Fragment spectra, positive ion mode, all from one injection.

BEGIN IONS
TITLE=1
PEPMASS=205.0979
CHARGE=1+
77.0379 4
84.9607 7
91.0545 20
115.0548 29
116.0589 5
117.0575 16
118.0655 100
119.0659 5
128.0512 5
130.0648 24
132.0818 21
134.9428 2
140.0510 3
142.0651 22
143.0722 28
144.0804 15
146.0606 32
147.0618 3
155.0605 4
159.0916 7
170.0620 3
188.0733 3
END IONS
Tryptophan, C11H12N2O2, [M+H]+, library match (level 2). SMILES NC(Cc1c[nH]c2ccccc12)C(=O)O Stereochemistry is not determined. Belongs to Organoheterocyclic compounds / Indoles and derivatives. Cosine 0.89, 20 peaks. RT 93 s.
Peaks: 159.0916 C10H11N2+ tryptophan immonium | 155.0605 C10H7N2+ loss of CH6O2 | 146.0606 C9H8NO+ loss of C2H5NO | 144.0804 C10H10N+ loss of CH3NO2 | 142.0651 C10H8N+ loss of CH5NO2 | 140.0510 C10H6N+ loss of CH7NO2 | 132.0818 C9H10N+ loss of C2H3NO2 | 130.0648 C9H8N+ indolylmethyl (quinolinium) | 118.0655 C8H8N+ loss of C3H5NO2 | 117.0575 C8H7N+• | 115.0548 C9H7+ loss of C2H6N2O2 | 91.0545 C7H7+ loss of C4H6N2O2

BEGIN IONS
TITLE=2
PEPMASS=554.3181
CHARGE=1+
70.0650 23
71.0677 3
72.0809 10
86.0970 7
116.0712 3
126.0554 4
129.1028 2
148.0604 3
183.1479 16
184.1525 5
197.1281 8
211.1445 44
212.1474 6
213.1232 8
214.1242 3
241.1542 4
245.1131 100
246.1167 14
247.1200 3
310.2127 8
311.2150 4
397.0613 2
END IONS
C26H44N5O8+; most likely C26H43N5O8 as [M+H]+. No structure assigned. Estimated probability 0.93. RT 232 s.
Peaks: 310.2127 C16H28N3O3+ | 245.1131 C10H17N2O5+ | 213.1232 C10H17N2O3+ | 211.1445 C11H19N2O2+ | 197.1281 C10H17N2O2+ | 126.0554 C6H8NO2+ | 86.0970 C5H12N+ | 72.0809 C4H10N+ | 70.0650 C4H8N+
Possible structures for C26H43N5O8 [M+H]+ (probability): 0.09 CC(C)CC(N)C(=O)N1CCCC1C(=O)NC(C(=O)N1CCCC1C(=O)NC(CCC(=O)O)C(=O)O)C(C)C (in silico) | 0.03 CCC(C)C(N)C(=O)N1CCCC1C(=O)NC(C(=O)N1CCCC1C(=O)NC(CCC(=O)O)C(=O)O)C(C)C (in silico) | 0.88 other

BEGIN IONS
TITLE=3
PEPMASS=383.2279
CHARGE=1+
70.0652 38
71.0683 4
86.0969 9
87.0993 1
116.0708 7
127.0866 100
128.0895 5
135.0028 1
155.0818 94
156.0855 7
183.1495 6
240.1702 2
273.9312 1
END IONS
C18H31N4O5+; most likely C18H30N4O5 as [M+H]+. No structure assigned. Class: Polypeptides. Estimated probability 1.00. RT 201 s.
Peaks: 183.1495 C10H19N2O+ | 155.0818 C7H11N2O2+ | 127.0866 C6H11N2O+ | 116.0708 C5H10NO2+ | 86.0969 C5H12N+ | 70.0652 C4H8N+
Possible structures for C18H30N4O5 [M+H]+ (probability): 0.18 CCC(C)C(NC(=O)C1CCCN1C(=O)CN)C(=O)N1CCCC1C(=O)O | 0.08 CC(C)CC(NC(=O)C1CCCN1C(=O)CN)C(=O)N1CCCC1C(=O)O (in silico) | 0.74 other

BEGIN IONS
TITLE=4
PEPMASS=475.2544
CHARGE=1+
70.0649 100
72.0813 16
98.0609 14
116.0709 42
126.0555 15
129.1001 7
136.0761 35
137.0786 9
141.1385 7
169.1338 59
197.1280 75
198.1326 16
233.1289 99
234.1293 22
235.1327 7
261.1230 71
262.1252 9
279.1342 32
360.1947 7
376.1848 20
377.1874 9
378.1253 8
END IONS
C24H35N4O6+; most likely C24H34N4O6 as [M+H]+. No structure assigned. Class: Polypeptides. Estimated probability 0.97. RT 209 s.
Peaks: 279.1342 C14H19N2O4+ loss of C10H16N2O2 | 261.1230 C14H17N2O3+ | 233.1289 C13H17N2O2+ | 197.1280 C10H17N2O2+ | 169.1338 C9H17N2O+ | 141.1385 C8H17N2+ | 136.0761 C8H10NO+ | 126.0555 C6H8NO2+ | 116.0709 C5H10NO2+ | 98.0609 C5H8NO+ | 72.0813 C4H10N+ | 70.0649 C4H8N+
Possible structures for C24H34N4O6 [M+H]+ (probability): 0.22 CC(C)C(N)C(=O)N1CCCC1C(=O)NC(Cc1ccc(O)cc1)C(=O)N1CCCC1C(=O)O (in silico) | 0.78 other

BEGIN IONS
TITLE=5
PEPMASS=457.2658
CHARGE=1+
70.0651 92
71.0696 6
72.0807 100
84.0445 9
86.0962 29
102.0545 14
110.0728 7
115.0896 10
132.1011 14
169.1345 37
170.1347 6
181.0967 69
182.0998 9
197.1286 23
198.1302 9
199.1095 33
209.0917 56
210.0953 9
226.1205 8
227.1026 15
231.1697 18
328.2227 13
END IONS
C21H37N4O7+; most likely C21H36N4O7 as [M+H]+. No structure assigned. Estimated probability 0.96. RT 236 s.
Peaks: 328.2227 C16H30N3O4+ loss of C5H7NO3 | 231.1697 C11H23N2O3+ | 227.1026 C10H15N2O4+ | 209.0917 C10H13N2O3+ | 199.1095 C9H15N2O3+ | 197.1286 C10H17N2O2+ | 181.0967 C9H13N2O2+ | 169.1345 C9H17N2O+ | 102.0545 C4H8NO2+ | 86.0962 C5H12N+ | 84.0445 C4H6NO+ | 72.0807 C4H10N+ | 70.0651 C4H8N+
Possible structures for C21H36N4O7 [M+H]+ (probability): 0.13 CC(C)CC(NC(=O)C(NC(=O)C1CCCN1C(=O)C(N)CCC(=O)O)C(C)C)C(=O)O (in silico) | 0.06 CCC(C)C(NC(=O)C(NC(=O)C1CCCN1C(=O)C(N)CCC(=O)O)C(C)C)C(=O)O (in silico) | 0.81 other

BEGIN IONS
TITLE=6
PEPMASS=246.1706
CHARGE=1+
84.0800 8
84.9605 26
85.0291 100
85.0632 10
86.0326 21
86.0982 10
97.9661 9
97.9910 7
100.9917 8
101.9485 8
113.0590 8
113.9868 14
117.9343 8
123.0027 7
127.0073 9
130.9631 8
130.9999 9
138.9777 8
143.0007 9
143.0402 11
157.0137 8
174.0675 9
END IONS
The ion is C12H24NO4+. Estimated probability 0.96. RT 154 s.
Peaks: 113.0590 C6H9O2+ loss of C6H15NO2 | 85.0291 C4H5O2+ loss of C8H19NO2 | 84.0800 C5H10N+ loss of C7H14O4

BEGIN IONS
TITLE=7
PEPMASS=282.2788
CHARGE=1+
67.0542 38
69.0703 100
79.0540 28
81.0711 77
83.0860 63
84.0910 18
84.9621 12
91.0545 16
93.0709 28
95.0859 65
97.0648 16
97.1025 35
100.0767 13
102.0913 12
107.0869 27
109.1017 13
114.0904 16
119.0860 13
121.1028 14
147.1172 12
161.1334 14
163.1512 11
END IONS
The ion is C18H36NO+. Estimated probability 1.00. RT 526 s.
Peaks: 147.1172 C11H15+ loss of C7H21NO | 119.0860 C9H11+ loss of C9H25NO | 109.1017 C8H13+ loss of C10H23NO | 107.0869 C8H11+ loss of C10H25NO | 102.0913 C5H12NO+ loss of C13H24 | 100.0767 C5H10NO+ loss of C13H26 | 97.1025 C7H13+ loss of C11H23NO | 97.0648 C6H9O+ loss of C12H27N | 95.0859 C7H11+ loss of C11H25NO | 93.0709 C7H9+ loss of C11H27NO | 91.0545 C7H7+ loss of C11H29NO | 83.0860 C6H11+ loss of C12H25NO | 81.0711 C6H9+ | 79.0540 C6H7+ | 69.0703 C5H9+ | 67.0542 C5H7+

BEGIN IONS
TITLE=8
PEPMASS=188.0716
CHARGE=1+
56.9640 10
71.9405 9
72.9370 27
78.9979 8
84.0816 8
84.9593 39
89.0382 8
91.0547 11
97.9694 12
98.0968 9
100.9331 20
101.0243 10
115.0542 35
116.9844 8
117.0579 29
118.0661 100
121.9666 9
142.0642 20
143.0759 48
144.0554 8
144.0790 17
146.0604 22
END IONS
The ion is C11H10NO2+. Estimated probability 0.98. RT 90 s.
Peaks: 146.0604 C9H8NO+ loss of C2H2O | 118.0661 C8H8N+ loss of C3H2O2 | 117.0579 C8H7N+• | 115.0542 C9H7+ loss of C2H3NO2 | 91.0547 C7H7+ loss of C4H3NO2 | 89.0382 C7H5+ loss of C4H5NO2

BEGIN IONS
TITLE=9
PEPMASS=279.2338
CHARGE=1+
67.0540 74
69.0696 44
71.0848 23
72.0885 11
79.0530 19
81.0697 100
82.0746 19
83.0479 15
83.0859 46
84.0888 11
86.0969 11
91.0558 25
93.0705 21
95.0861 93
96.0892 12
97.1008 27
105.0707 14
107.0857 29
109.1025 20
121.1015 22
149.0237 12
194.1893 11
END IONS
Level 4: C18H31O2+. RT 514 s.
Peaks: 121.1015 C9H13+ loss of C9H18O2 | 109.1025 C8H13+ loss of C10H18O2 | 107.0857 C8H11+ loss of C10H20O2 | 105.0707 C8H9+ loss of C10H22O2 | 97.1008 C7H13+ loss of C11H18O2 | 95.0861 C7H11+ loss of C11H20O2 | 93.0705 C7H9+ loss of C11H22O2 | 83.0859 C6H11+ loss of C12H20O2 | 81.0697 C6H9+ loss of C12H22O2 | 71.0848 C5H11+ | 69.0696 C5H9+ | 67.0540 C5H7+

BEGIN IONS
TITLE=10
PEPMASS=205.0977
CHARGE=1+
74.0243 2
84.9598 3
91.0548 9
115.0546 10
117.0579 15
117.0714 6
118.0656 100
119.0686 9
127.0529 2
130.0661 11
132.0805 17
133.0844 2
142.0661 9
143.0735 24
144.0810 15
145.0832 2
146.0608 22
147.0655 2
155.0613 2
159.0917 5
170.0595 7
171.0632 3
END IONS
[M+H]+ of Tryptophan (C11H12N2O2); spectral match. c1cccc2c(CC(N)C(=O)O)c[nH]c12. Class: Indoles and derivatives. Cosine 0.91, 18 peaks. RT 95 s.
Peaks: 170.0595 C11H8NO+ loss of H2O + NH3 | 159.0917 C10H11N2+ tryptophan immonium | 155.0613 C10H7N2+ loss of CH6O2 | 146.0608 C9H8NO+ loss of C2H5NO | 144.0810 C10H10N+ loss of CH3NO2 | 143.0735 C10H9N+• | 142.0661 C10H8N+ loss of CH5NO2 | 132.0805 C9H10N+ loss of C2H3NO2 | 130.0661 C9H8N+ indolylmethyl (quinolinium) | 118.0656 C8H8N+ loss of C3H5NO2 | 117.0579 C8H7N+• | 115.0546 C9H7+ loss of C2H6N2O2 | 91.0548 C7H7+ loss of C4H6N2O2 | 74.0243 C2H4NO2+ loss of C9H9N

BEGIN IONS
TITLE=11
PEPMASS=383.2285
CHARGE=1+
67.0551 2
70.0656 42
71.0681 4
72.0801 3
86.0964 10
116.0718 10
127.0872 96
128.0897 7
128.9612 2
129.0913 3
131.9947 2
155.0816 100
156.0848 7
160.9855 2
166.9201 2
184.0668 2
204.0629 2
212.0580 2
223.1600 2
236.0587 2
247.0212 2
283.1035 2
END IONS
C18H31N4O5+; most likely C18H30N4O5 as [M+H]+. No structure assigned. Class: Polypeptides. Estimated probability 0.95. RT 196 s.
Peaks: 155.0816 C7H11N2O2+ | 127.0872 C6H11N2O+ | 116.0718 C5H10NO2+ | 86.0964 C5H12N+ | 70.0656 C4H8N+
Possible structures for C18H30N4O5 [M+H]+ (probability): 0.10 CC(C)CC(NC(=O)C1CCCN1C(=O)C1CCCN1C(=O)CN)C(=O)O (in silico) | 0.06 CCC(C)C(NC(=O)C1CCCN1C(=O)C1CCCN1C(=O)CN)C(=O)O (in silico) | 0.84 other

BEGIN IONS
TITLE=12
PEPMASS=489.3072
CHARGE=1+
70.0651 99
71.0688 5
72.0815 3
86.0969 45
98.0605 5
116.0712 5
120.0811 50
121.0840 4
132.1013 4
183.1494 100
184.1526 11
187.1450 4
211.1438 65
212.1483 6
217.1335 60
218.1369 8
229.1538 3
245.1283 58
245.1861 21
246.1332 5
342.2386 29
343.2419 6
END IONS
C26H41N4O5+; most likely C26H40N4O5 as [M+H]+. No structure assigned. Class: Polypeptides. Estimated probability 0.98. RT 300 s.
Peaks: 342.2386 C17H32N3O4+ loss of C9H9NO | 245.1861 C12H25N2O3+ | 245.1283 C14H17N2O2+ | 217.1335 C13H17N2O+ | 211.1438 C11H19N2O2+ | 183.1494 C10H19N2O+ | 120.0811 C8H10N+ | 116.0712 C5H10NO2+ | 98.0605 C5H8NO+ | 86.0969 C5H12N+ | 70.0651 C4H8N+
Possible structures for C26H40N4O5 [M+H]+ (probability): 0.08 CCC(C)C(NC(=O)C(NC(=O)C1CCCN1C(=O)C(N)Cc1ccccc1)C(C)CC)C(=O)O (in silico) | 0.04 CCC(C)C(NC(=O)C1CCCN1C(=O)C(N)Cc1ccccc1)C(=O)NC(CC(C)C)C(=O)O (in silico) | 0.03 CCC(C)C(NC(=O)C(CC(C)C)NC(=O)C1CCCN1C(=O)C(N)Cc1ccccc1)C(=O)O (in silico) | 0.85 other

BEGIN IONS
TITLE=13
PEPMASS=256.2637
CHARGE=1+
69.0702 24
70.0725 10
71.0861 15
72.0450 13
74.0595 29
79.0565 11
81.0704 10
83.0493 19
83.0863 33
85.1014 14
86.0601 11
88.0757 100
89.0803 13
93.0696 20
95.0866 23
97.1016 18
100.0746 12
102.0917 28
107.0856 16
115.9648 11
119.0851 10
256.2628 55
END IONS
C16H34NO+; most likely C16H33NO as [M+H]+. No structure assigned. Estimated probability 1.00. RT 596 s.
Peaks: 256.2628 C16H34NO+ (precursor) | 107.0856 C8H11+ loss of C8H23NO | 102.0917 C5H12NO+ loss of C11H22 | 97.1016 C7H13+ loss of C9H21NO | 95.0866 C7H11+ loss of C9H23NO | 93.0696 C7H9+ loss of C9H25NO | 88.0757 C4H10NO+ loss of C12H24 | 86.0601 C4H8NO+ loss of C12H26 | 85.1014 C6H13+ loss of C10H21NO | 83.0863 C6H11+ loss of C10H23NO | 83.0493 C5H7O+ loss of C11H27N | 81.0704 C6H9+ loss of C10H25NO | 74.0595 C3H8NO+ loss of C13H26 | 72.0450 C3H6NO+ loss of C13H28 | 71.0861 C5H11+ loss of C11H23NO | 69.0702 C5H9+ loss of C11H25NO
Possible structures for C16H33NO [M+H]+ (probability): 0.30 Palmitamide, CCCCCCCCCCCCCCCC(N)=O | 0.70 other

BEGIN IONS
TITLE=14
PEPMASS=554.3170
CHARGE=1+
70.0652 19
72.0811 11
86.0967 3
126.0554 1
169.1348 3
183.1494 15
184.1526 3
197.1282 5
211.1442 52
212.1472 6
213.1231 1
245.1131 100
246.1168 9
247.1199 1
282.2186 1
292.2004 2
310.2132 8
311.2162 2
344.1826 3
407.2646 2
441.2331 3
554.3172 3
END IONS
C26H44N5O8+; most likely C26H43N5O8 as [M+H]+. No structure assigned. Estimated probability 0.96. RT 235 s.
Peaks: 554.3172 C26H44N5O8+ (precursor) | 310.2132 C16H28N3O3+ | 245.1131 C10H17N2O5+ | 211.1442 C11H19N2O2+ | 197.1282 C10H17N2O2+ | 183.1494 C10H19N2O+ | 72.0811 C4H10N+ | 70.0652 C4H8N+
Possible structures for C26H43N5O8 [M+H]+ (probability): 0.09 CC(C)CC(N)C(=O)N1CCCC1C(=O)NC(C(=O)N1CCCC1C(=O)NC(CCC(=O)O)C(=O)O)C(C)C (in silico) | 0.03 CCC(C)C(N)C(=O)N1CCCC1C(=O)NC(C(=O)N1CCCC1C(=O)NC(CCC(=O)O)C(=O)O)C(C)C (in silico) | 0.88 other

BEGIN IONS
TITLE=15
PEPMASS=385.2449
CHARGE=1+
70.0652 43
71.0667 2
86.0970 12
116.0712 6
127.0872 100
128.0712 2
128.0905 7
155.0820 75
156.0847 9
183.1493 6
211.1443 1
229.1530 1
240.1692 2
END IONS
C18H33N4O5+; most likely C18H32N4O5 as [M+H]+. No structure assigned. Class: Polypeptides. Estimated probability 0.97. RT 208 s.
Peaks: 183.1493 C10H19N2O+ | 155.0820 C7H11N2O2+ | 127.0872 C6H11N2O+ | 116.0712 C5H10NO2+ | 86.0970 C5H12N+ | 70.0652 C4H8N+
Possible structures for C18H32N4O5 [M+H]+ (probability): 0.13 CCC(C)C(NC(=O)C1CCCN1C(=O)CN)C(=O)NC(C(=O)O)C(C)C (in silico) | 0.03 CC(C)CC(NC(=O)C1CCCN1C(=O)CN)C(=O)NC(C(=O)O)C(C)C (in silico) | 0.84 other

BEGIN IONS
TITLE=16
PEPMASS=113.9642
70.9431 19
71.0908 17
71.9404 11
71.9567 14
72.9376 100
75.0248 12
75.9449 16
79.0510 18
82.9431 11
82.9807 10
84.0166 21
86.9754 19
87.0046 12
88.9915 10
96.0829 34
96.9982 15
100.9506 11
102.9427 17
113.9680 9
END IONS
No confident match or formula. RT 79 s.

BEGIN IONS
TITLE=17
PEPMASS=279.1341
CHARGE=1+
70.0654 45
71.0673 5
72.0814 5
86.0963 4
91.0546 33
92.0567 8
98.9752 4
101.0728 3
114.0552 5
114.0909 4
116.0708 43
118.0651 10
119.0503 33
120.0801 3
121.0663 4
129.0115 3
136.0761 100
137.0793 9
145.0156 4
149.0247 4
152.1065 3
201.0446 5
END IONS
Formula C14H18N2O4, ion [M+H]+. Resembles tyrosyl-proline (NC(Cc1ccc(O)cc1)C(=O)N1CCCC1C(=O)O) but not peak for peak; possibly an isomer. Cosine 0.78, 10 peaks. RT 67 s.
Peaks: 149.0247 C8H5O3+ loss of C6H14N2O | 136.0761 C8H10NO+ loss of C6H9NO3 | 121.0663 C8H9O+ loss of C6H10N2O3 | 120.0801 C8H10N+ loss of C6H9NO4 | 119.0503 C8H7O+ loss of C6H12N2O3 | 118.0651 C8H8N+ loss of C6H11NO4 | 116.0708 C5H10NO2+ loss of C9H9NO2 | 114.0552 C5H8NO2+ loss of C9H11NO2 | 91.0546 C7H7+ loss of C7H12N2O4 | 86.0963 C5H12N+ loss of C9H7NO4 | 72.0814 C4H10N+ | 70.0654 C4H8N+

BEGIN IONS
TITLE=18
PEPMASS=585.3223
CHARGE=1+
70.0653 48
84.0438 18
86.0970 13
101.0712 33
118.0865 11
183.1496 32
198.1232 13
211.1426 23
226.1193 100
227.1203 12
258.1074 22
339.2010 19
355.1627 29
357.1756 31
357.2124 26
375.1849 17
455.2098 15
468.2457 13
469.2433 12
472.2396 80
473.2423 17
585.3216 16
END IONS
C26H45N6O9+; most likely C26H44N6O9 as [M+H]+. No structure assigned. Estimated probability 0.93. RT 204 s.
Peaks: 585.3216 C26H45N6O9+ (precursor) | 472.2396 C20H34N5O8+ loss of C6H11NO | 468.2457 C21H34N5O7+ loss of C5H11NO2 | 455.2098 C24H29N3O6+• | 375.1849 C10H27N6O9+ | 355.1627 C15H23N4O6+ | 226.1193 C10H16N3O3+ | 211.1426 C9H17N5O+• | 183.1496 C10H19N2O+ | 118.0865 C5H12NO2+ | 101.0712 C4H9N2O+ | 86.0970 C5H12N+ | 84.0438 C4H6NO+ | 70.0653 C4H8N+

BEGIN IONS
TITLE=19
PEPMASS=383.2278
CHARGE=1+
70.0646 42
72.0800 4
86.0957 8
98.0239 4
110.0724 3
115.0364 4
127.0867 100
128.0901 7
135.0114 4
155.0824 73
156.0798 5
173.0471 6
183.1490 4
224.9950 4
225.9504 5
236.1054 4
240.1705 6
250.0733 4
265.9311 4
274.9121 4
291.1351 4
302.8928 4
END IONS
C18H31N4O5+; most likely C18H30N4O5 as [M+H]+. No structure assigned. Estimated probability 0.95. RT 186 s.
Peaks: 240.1705 C12H22N3O2+ loss of C6H9NO3 | 173.0471 C8H5N4O+ | 155.0824 C7H11N2O2+ | 127.0867 C6H11N2O+ | 98.0239 C4H4NO2+ | 86.0957 C5H12N+ | 70.0646 C4H8N+
Possible structures for C18H30N4O5 [M+H]+ (probability): 0.18 CCC(C)C(NC(=O)C1CCCN1C(=O)CN)C(=O)N1CCCC1C(=O)O | 0.08 CC(C)CC(NC(=O)C1CCCN1C(=O)CN)C(=O)N1CCCC1C(=O)O (in silico) | 0.74 other

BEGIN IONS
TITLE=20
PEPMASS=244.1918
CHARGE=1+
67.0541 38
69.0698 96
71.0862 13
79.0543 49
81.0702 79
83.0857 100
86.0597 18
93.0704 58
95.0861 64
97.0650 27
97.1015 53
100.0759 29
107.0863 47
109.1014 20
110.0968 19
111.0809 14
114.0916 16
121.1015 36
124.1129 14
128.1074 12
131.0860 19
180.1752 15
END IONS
C13H26NO3+; most likely C13H25NO3 as [M+H]+. No structure assigned. Estimated probability 0.94. RT 356 s.
Peaks: 180.1752 C12H22N+ loss of CH2O2 + H2O | 131.0860 C10H11+ loss of C3H15NO3 | 128.1074 C7H14NO+ loss of C6H12O2 | 124.1129 C8H14N+ loss of C5H12O3 | 121.1015 C9H13+ loss of C4H13NO3 | 114.0916 C6H12NO+ loss of C7H14O2 | 111.0809 C7H11O+ loss of C6H15NO2 | 110.0968 C7H12N+ loss of C6H14O3 | 109.1014 C8H13+ loss of C5H13NO3 | 107.0863 C8H11+ loss of C5H15NO3 | 100.0759 C5H10NO+ loss of C8H16O2 | 97.1015 C7H13+ loss of C6H13NO3 | 97.0650 C6H9O+ loss of C7H17NO2 | 95.0861 C7H11+ loss of C6H15NO3 | 93.0704 C7H9+ loss of C6H17NO3 | 86.0597 C4H8NO+ loss of C9H18O2 | 83.0857 C6H11+ loss of C7H15NO3 | 81.0702 C6H9+ loss of C7H17NO3 | 79.0543 C6H7+ loss of C7H19NO3 | 71.0862 C5H11+ loss of C8H15NO3 | 69.0698 C5H9+ loss of C8H17NO3 | 67.0541 C5H7+ loss of C8H19NO3
Possible structures for C13H25NO3 [M+H]+ (probability): 0.15 13-amino-13-oxotridecanoic acid, NC(=O)CCCCCCCCCCCC(=O)O (in silico) | 0.85 other

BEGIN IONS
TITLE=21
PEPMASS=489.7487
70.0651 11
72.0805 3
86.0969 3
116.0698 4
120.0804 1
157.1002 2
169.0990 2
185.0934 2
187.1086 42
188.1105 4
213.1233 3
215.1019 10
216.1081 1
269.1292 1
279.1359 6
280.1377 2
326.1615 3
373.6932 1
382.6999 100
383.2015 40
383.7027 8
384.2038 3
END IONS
Unknown. RT 242 s.

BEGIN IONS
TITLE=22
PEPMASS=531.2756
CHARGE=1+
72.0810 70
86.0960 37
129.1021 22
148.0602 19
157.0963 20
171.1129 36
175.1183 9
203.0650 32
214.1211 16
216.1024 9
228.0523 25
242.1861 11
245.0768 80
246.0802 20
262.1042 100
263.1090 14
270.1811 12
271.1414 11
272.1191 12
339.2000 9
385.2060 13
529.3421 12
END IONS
C22H39N6O9+; most likely C22H38N6O9 as [M+H]+. No structure assigned. Estimated probability 0.94. RT 90 s.
Peaks: 385.2060 C12H29N6O8+ loss of C10H10O | 339.2000 C11H27N6O6+ loss of C11H12O3 | 270.1811 C13H24N3O3+ | 262.1042 C9H16N3O6+ | 245.0768 C9H13N2O6+ | 242.1861 C12H24N3O2+ | 216.1024 C13H14NO2+ | 203.0650 C5H9N5O4+• | 175.1183 C6H15N4O2+ | 171.1129 C8H15N2O2+ | 148.0602 C5H10NO4+ | 129.1021 C6H13N2O+ | 86.0960 C5H12N+ | 72.0810 C4H10N+

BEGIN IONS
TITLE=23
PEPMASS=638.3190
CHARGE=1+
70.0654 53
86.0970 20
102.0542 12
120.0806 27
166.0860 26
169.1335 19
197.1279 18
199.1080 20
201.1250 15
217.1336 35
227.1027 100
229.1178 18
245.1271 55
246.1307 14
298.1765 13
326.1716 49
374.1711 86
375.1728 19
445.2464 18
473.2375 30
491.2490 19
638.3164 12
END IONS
C33H44N5O8+; most likely C33H43N5O8 as [M+H]+. No structure assigned. Estimated probability 0.97. RT 296 s.
Peaks: 638.3164 C33H44N5O8+ (precursor) | 473.2375 C31H29N4O+ loss of C2H15NO7 | 445.2464 C23H33N4O5+ loss of C10H11NO3 | 374.1711 C19H24N3O5+ | 326.1716 C15H24N3O5+ | 298.1765 C14H24N3O4+ | 227.1027 C10H15N2O4+ | 217.1336 C13H17N2O+ | 201.1250 C9H17N2O3+ | 199.1080 C9H15N2O3+ | 169.1335 C9H17N2O+ | 166.0860 C9H12NO2+ | 120.0806 C8H10N+ | 86.0970 C5H12N+ | 70.0654 C4H8N+
Possible structures for C33H43N5O8 [M+H]+ (probability): 0.22 CC(C)C(NC(=O)C(CCC(=O)O)NC(=O)C1CCCN1C(=O)C(N)Cc1ccccc1)C(=O)NC(Cc1ccccc1)C(=O)O (in silico) | 0.78 other

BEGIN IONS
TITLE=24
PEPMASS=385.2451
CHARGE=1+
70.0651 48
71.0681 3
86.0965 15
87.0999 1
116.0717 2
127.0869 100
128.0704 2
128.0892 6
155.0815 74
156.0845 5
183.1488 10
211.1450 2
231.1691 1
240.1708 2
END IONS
C18H33N4O5+; most likely C18H32N4O5 as [M+H]+. No structure assigned. Class: Polypeptides. Estimated probability 0.98. RT 213 s.
Peaks: 183.1488 C10H19N2O+ | 155.0815 C7H11N2O2+ | 127.0869 C6H11N2O+ | 86.0965 C5H12N+ | 70.0651 C4H8N+
Possible structures for C18H32N4O5 [M+H]+ (probability): 0.13 CCC(C)C(NC(=O)C1CCCN1C(=O)CN)C(=O)NC(C(=O)O)C(C)C (in silico) | 0.03 CC(C)CC(NC(=O)C1CCCN1C(=O)CN)C(=O)NC(C(=O)O)C(C)C (in silico) | 0.84 other

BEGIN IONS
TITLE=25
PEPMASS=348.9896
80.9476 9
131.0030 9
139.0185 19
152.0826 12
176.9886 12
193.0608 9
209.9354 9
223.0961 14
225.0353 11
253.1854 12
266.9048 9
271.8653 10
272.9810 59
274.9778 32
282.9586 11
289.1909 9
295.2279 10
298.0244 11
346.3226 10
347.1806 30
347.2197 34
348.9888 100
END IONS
No confident match or formula. RT 440 s.

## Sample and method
Species: Penicillium camemberti
Mass spectrometer: impact
This injection: treatment: monoculture (no partner); medium: cheese curd agar; strain: SAM3
Study: Fungi IKproject pooledbiologicalreplicates MS2
MassIVE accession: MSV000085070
